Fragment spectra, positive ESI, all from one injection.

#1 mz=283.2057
major (above 20% of base peak): 283.205 [C20H27O+ precursor] 197.132 157.101 143.085. minor (below 20%): 281.190 209.132 [C16H17+ (loss of C4H10O)] 185.132 182.108 [C14H14+•] 171.117 169.101 167.086 [C13H11+] 155.086 145.101 131.086 129.070 [C10H9+] 127.111 [C8H15O+] 119.087 109.101 [C8H13+] 105.070 [C8H9+] 93.069 [C7H9+] 81.069 [C6H9+].
The ion is C20H27O+. Likely class: Prenol lipids. Estimated probability 0.99. Retention time: 8.2 min.

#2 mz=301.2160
major (above 20% of base peak): 301.216 [C20H29O2+ precursor] 215.143 [C15H19O+ (loss of C5H10O)] 197.133. minor (below 20%): 299.201 283.206 [C20H27O+ (loss of H2O)] 202.134 198.137 187.112 [C13H15O+] 182.109 [C14H14+•] 175.112 [C12H15O+] 173.096 [C12H13O+] 171.117 169.101 167.085 161.096 159.080 [C11H11O+] 157.101 147.080 [C10H11O+] 145.101 143.085 133.101 [C10H13+] 131.085 129.070 [C10H9+] 128.062 119.086 [C9H11+] 107.086 [C8H11+] 105.070 [C8H9+] 81.070 [C6H9+].
The ion is C20H29O2+. Estimated probability 1.00. Retention time: 8.5 min.

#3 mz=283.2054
major (above 20% of base peak): 283.205 [C20H27O+ precursor] 197.133 169.101 157.102 143.085. minor (below 20%): 281.189 211.147 [C16H19+ (loss of C4H8O)] 209.133 182.109 [C14H14+•] 171.117 167.086 159.117 [C12H15+] 155.085 131.086 127.112 [C8H15O+] 105.070 [C8H9+] 93.070 [C7H9+].
The ion is C20H27O+. Likely class: Prenol lipids. Estimated probability 0.99. Retention time: 8.2 min.

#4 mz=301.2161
major (above 20% of base peak): 301.216 [C20H29O2+ precursor] 215.143 [C15H19O+ (loss of C5H10O)]. minor (below 20%): 299.201 283.206 [C20H27O+ (loss of H2O)] 227.142 [C16H19O+ (loss of C4H10O)] 213.128 [C15H17O+ (loss of C5H12O)] 202.136 [C14H18O+•] 199.147 [C15H19+] 197.133 195.116 187.111 [C13H15O+] 182.109 [C14H14+•] 175.112 173.096 [C12H13O+] 171.117 169.101 167.086 161.097 159.117 [C12H15+] 158.107 157.102 155.086 147.081 [C10H11O+] 145.101 143.086 133.101 [C10H13+] 131.086 129.070 [C10H9+] 127.112 [C8H15O+] 121.065 [C8H9O+] 119.086 [C9H11+] 109.102 [C8H13+] 107.086 [C8H11+] 105.070 [C8H9+] 93.070 [C7H9+] 81.070 [C6H9+].
The ion is C20H29O2+. Estimated probability 1.00. Retention time: 8.6 min.

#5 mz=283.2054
major (above 20% of base peak): 283.206 [C20H27O+ precursor] 197.133 169.101 157.101. minor (below 20%): 281.190 209.134 199.148 [C15H19+ (loss of C5H8O)] 182.109 [C14H14+•] 179.084 171.117 167.086 [C13H11+] 159.118 155.086 143.085 129.071 127.112 [C8H15O+] 119.085 [C9H11+] 105.070 [C8H9+].
The ion is C20H27O+. Likely class: Prenol lipids. Estimated probability 0.99. Retention time: 8.5 min.

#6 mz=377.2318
major (above 20% of base peak): 377.232 [C22H33O5+ precursor] 317.211 [C20H29O3+ (loss of C2H4O2)] 299.200 [C20H27O2+ (loss of C2H6O3)] 281.190 [C20H25O+ (loss of C2H8O4)] 197.133 185.132 183.117 173.096 [C12H13O+] 169.101 161.096 159.080 [C11H11O+] 157.101 155.086 147.080 [C10H11O+] 145.101 143.085 131.086 129.070 [C10H9+] 119.086 [C9H11+] 109.101 [C8H13+] 105.070 [C8H9+] 91.054 [C7H7+] 81.070 [C6H9+]. minor (below 20%): 315.196 [C20H27O3+ (loss of C2H6O2)] 215.143 [C15H19O+] 213.127 [C15H17O+] 201.128 [C14H17O+] 199.111 [C14H15O+] 195.117 187.112 [C13H15O+] 175.111 [C12H15O+] 174.101 171.117 133.101 [C10H13+] 127.112 [C8H15O+] 69.070 [C5H9+].
The ion is C22H33O5+. Estimated probability 1.00. Retention time: 8.3 min.

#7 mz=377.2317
major (above 20% of base peak): 317.211 [C20H29O3+ (loss of C2H4O2)] 301.216 [C20H29O2+ (loss of C2H4O3)] 299.201 [C20H27O2+ (loss of C2H6O3)] 283.206 [C20H27O+ (loss of C2H6O4)] 215.142 [C15H19O+] 197.133 173.096 [C12H13O+] 157.101 145.101 143.085 109.101 [C8H13+] 105.070 [C8H9+]. minor (below 20%): 377.229 [C22H33O5+ precursor] 359.221 [C22H31O4+ (loss of H2O)] 281.190 [C20H25O+ (loss of C2H8O4)] 243.139 [C16H19O2+] 213.128 [C15H17O+] 201.127 [C14H17O+] 199.112 [C14H15O+] 185.133 183.117 175.112 169.101 161.096 159.081 [C11H11O+] 155.086 147.081 [C10H11O+] 133.101 [C10H13+] 131.085 127.112 [C8H15O+] 121.101 [C9H13+] 119.086 [C9H11+] 107.086 [C8H11+] 95.085 [C7H11+] 93.070 [C7H9+] 81.070 [C6H9+].
The ion is C22H33O5+. Estimated probability 1.00. Retention time: 8.5 min.

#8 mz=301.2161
major (above 20% of base peak): 301.216 [C20H29O2+ precursor] 215.143 [C15H19O+ (loss of C5H10O)]. minor (below 20%): 299.201 283.206 [C20H27O+ (loss of H2O)] 281.189 227.144 [C16H19O+ (loss of C4H10O)] 213.128 [C15H17O+ (loss of C5H12O)] 202.135 [C14H18O+•] 197.132 195.117 187.111 [C13H15O+] 185.132 182.109 [C14H14+•] 175.112 [C12H15O+] 173.097 [C12H13O+] 171.117 169.102 167.085 161.097 159.081 [C11H11O+] 157.101 147.081 [C10H11O+] 145.101 143.085 133.102 [C10H13+] 131.086 129.070 [C10H9+] 127.112 [C8H15O+] 121.101 [C9H13+] 119.086 [C9H11+] 109.102 [C8H13+] 107.086 [C8H11+] 105.070 [C8H9+] 93.070 [C7H9+] 81.070 [C6H9+].
The ion is C20H29O2+. Estimated probability 1.00. Retention time: 8.6 min.

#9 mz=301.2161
major (above 20% of base peak): 301.216 [C20H29O2+ precursor] 215.143 [C15H19O+ (loss of C5H10O)] 197.133. minor (below 20%): 299.200 283.206 [C20H27O+ (loss of H2O)] 227.143 [C16H19O+ (loss of C4H10O)] 213.126 [C15H17O+ (loss of C5H12O)] 202.136 199.148 [C15H19+] 195.117 187.112 [C13H15O+] 185.132 182.109 [C14H14+•] 175.111 [C12H15O+] 173.096 [C12H13O+] 171.117 169.101 167.085 161.097 159.117 [C12H15+] 157.101 155.085 147.081 [C10H11O+] 145.101 143.085 133.101 [C10H13+] 131.085 129.070 [C10H9+] 127.112 [C8H15O+] 121.101 [C9H13+] 119.086 [C9H11+] 109.102 [C8H13+] 107.086 [C8H11+] 105.070 [C8H9+] 95.086 [C7H11+] 91.054 [C7H7+].
The ion is C20H29O2+. Estimated probability 1.00. Retention time: 8.3 min.

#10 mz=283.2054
major (above 20% of base peak): 283.205 [C20H27O+ precursor] 197.133 169.101 157.101. minor (below 20%): 281.191 227.144 211.148 [C16H19+ (loss of C4H8O)] 209.132 [C16H17+ (loss of C4H10O)] 199.149 [C15H19+ (loss of C5H8O)] 195.117 185.132 182.109 [C14H14+•] 179.086 171.116 167.086 155.086 145.101 143.086 131.085 129.069 [C10H9+] 127.112 [C8H15O+] 119.086 [C9H11+] 109.101 [C8H13+] 105.070 [C8H9+] 91.055 [C7H7+].
The ion is C20H27O+. Likely class: Prenol lipids. Estimated probability 0.99. Retention time: 8.4 min.

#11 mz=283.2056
major (above 20% of base peak): 283.205 [C20H27O+ precursor] 197.133 157.101. minor (below 20%): 281.189 209.132 [C16H17+ (loss of C4H10O)] 195.117 185.132 182.109 [C14H14+•] 171.115 169.101 167.086 155.085 145.101 143.085 131.086 127.111 [C8H15O+] 119.084 [C9H11+] 105.070 [C8H9+] 81.070 [C6H9+].
The ion is C20H27O+. Likely class: Prenol lipids. Estimated probability 0.99. Retention time: 8.2 min.

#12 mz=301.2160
major (above 20% of base peak): 301.216 [C20H29O2+ precursor] 215.143 [C15H19O+ (loss of C5H10O)]. minor (below 20%): 299.201 283.205 [C20H27O+ (loss of H2O)] 241.159 [C17H21O+ (loss of C3H8O)] 227.143 [C16H19O+ (loss of C4H10O)] 213.128 202.135 [C14H18O+•] 199.147 [C15H19+] 197.132 187.112 [C13H15O+] 185.132 182.109 [C14H14+•] 175.112 [C12H15O+] 173.096 [C12H13O+] 171.117 169.101 167.085 161.096 159.117 [C12H15+] 157.102 147.116 [C11H15+] 145.101 143.086 133.101 [C10H13+] 131.085 129.070 [C10H9+] 127.112 [C8H15O+] 121.101 [C9H13+] 119.086 [C9H11+] 117.071 [C9H9+] 109.101 [C8H13+] 107.086 [C8H11+] 105.070 [C8H9+] 93.070 [C7H9+] 81.070 [C6H9+].
The ion is C20H29O2+. Estimated probability 1.00. Retention time: 8.1 min.

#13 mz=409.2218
major (above 20% of base peak): 145.102 109.102 [C8H13+] 107.086 [C8H11+]. minor (below 20%): 409.220 [C22H33O7+ precursor] 391.211 [C22H31O6+ (loss of H2O)] 349.202 [C20H29O5+ (loss of C2H4O2)] 333.205 [C20H29O4+ (loss of C2H4O3)] 331.191 [C20H27O4+ (loss of C2H6O3)] 313.180 [C20H25O3+ (loss of C2H8O4)] 297.184 [C20H25O2+] 243.137 [C16H19O2+] 227.143 [C16H19O+] 225.129 215.142 [C15H19O+] 211.113 199.111 [C14H15O+] 187.112 [C13H15O+] 183.117 175.111 [C12H15O+] 173.096 [C12H13O+] 169.101 163.111 [C11H15O+] 161.096 159.081 157.101 155.086 143.086 133.102 131.086 127.112 [C8H15O+] 123.080 [C8H11O+] 119.086 [C9H11+] 105.070 [C8H9+] 95.086 [C7H11+] 93.070 [C7H9+] 81.070 [C6H9+].
C22H33O7+; most likely C22H32O7 as [M+H]+. No structure assigned. Estimated probability 0.77. Retention time: 8.5 min.

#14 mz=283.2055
major (above 20% of base peak): 283.205 [C20H27O+ precursor] 197.132 169.101 157.101. minor (below 20%): 281.189 223.149 [C17H19+ (loss of C3H8O)] 211.147 [C16H19+ (loss of C4H8O)] 209.132 [C16H17+ (loss of C4H10O)] 199.147 [C15H19+ (loss of C5H8O)] 195.116 185.133 182.109 [C14H14+•] 171.116 167.085 [C13H11+] 155.086 153.070 [C12H9+] 145.100 143.085 129.069 [C10H9+] 127.112 [C8H15O+] 119.086 [C9H11+] 105.070 [C8H9+] 91.054 [C7H7+].
The ion is C20H27O+. Likely class: Prenol lipids. Estimated probability 0.99. Retention time: 8.4 min.

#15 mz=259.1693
major (above 20% of base peak): 259.169 [C17H23O2+ precursor] 241.159 [C17H21O+ (loss of H2O)] 157.101 143.086. minor (below 20%): 257.154 215.144 [C15H19O+ (loss of C2H4O)] 213.164 201.128 [C14H17O+ (loss of C3H6O)] 199.112 [C14H15O+ (loss of C3H8O)] 197.133 187.147 [C14H19+ (loss of C3H4O2)] 185.133 183.117 181.101 [C14H13+ (loss of C3H10O2)] 173.096 [C12H13O+ (loss of C5H10O)] 171.117 169.101 161.096 159.080 [C11H11O+] 155.086 147.081 [C10H11O+] 145.102 133.101 [C10H13+] 131.086 129.070 [C10H9+] 121.064 [C8H9O+] 119.086 [C9H11+] 109.066 105.070 [C8H9+] 95.085 [C7H11+] 91.055 [C7H7+] 81.070 [C6H9+].
The ion is C17H23O2+. Estimated probability 1.00. Retention time: 8.1 min.

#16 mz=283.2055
major (above 20% of base peak): 283.205 [C20H27O+ precursor] 197.132 169.101 157.101. minor (below 20%): 281.189 223.148 [C17H19+ (loss of C3H8O)] 211.147 [C16H19+ (loss of C4H8O)] 209.132 [C16H17+ (loss of C4H10O)] 195.116 185.132 182.109 [C14H14+•] 171.117 167.085 [C13H11+] 159.116 [C12H15+] 155.085 145.100 142.078 [C11H10+•] 129.070 [C10H9+] 127.112 [C8H15O+] 119.086 [C9H11+] 105.070 [C8H9+] 91.054 [C7H7+] 71.049 [C4H7O+].
The ion is C20H27O+. Likely class: Prenol lipids. Estimated probability 0.99. Retention time: 8.5 min.

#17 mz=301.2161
major (above 20% of base peak): 301.216 [C20H29O2+ precursor] 215.143 [C15H19O+ (loss of C5H10O)] 197.133. minor (below 20%): 299.201 283.207 227.143 [C16H19O+ (loss of C4H10O)] 213.128 [C15H17O+ (loss of C5H12O)] 209.133 202.135 [C14H18O+•] 198.136 195.117 187.112 [C13H15O+] 185.133 182.109 [C14H14+•] 175.112 [C12H15O+] 173.096 [C12H13O+] 171.117 169.102 167.085 161.096 159.117 [C12H15+] 157.102 147.081 145.101 143.086 133.101 [C10H13+] 131.086 129.069 [C10H9+] 127.112 [C8H15O+] 121.102 [C9H13+] 119.085 [C9H11+] 109.102 [C8H13+] 105.070 [C8H9+] 95.086 [C7H11+] 91.055 [C7H7+] 81.071.
The ion is C20H29O2+. Estimated probability 1.00. Retention time: 8.4 min.

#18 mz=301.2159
major (above 20% of base peak): 301.217 [C20H29O2+ precursor] 215.144 [C15H19O+ (loss of C5H10O)]. minor (below 20%): 299.201 283.206 [C20H27O+ (loss of H2O)] 213.128 209.134 202.136 199.112 197.133 195.117 187.113 185.133 182.109 [C14H14+•] 175.112 [C12H15O+] 173.097 171.118 169.102 167.086 161.097 159.118 157.102 155.086 147.116 [C11H15+] 145.102 143.086 133.102 131.086 129.070 [C10H9+] 127.111 [C8H15O+] 119.086 [C9H11+] 109.102 [C8H13+] 107.086 [C8H11+] 105.070 [C8H9+] 95.086 [C7H11+] 93.070 [C7H9+] 81.070 [C6H9+].
The ion is C20H29O2+. Estimated probability 1.00. Retention time: 8.4 min.

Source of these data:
Mass spectrometer: impact II
Preparation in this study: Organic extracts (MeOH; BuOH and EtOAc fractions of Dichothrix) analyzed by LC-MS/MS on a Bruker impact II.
Run details: run type: standard; material: dictyol B acetate
Title: Sea Urchin Feeding studies
Keywords: cyanobacteria, algae, sea urchin, molassamide, dictyol B
Accession: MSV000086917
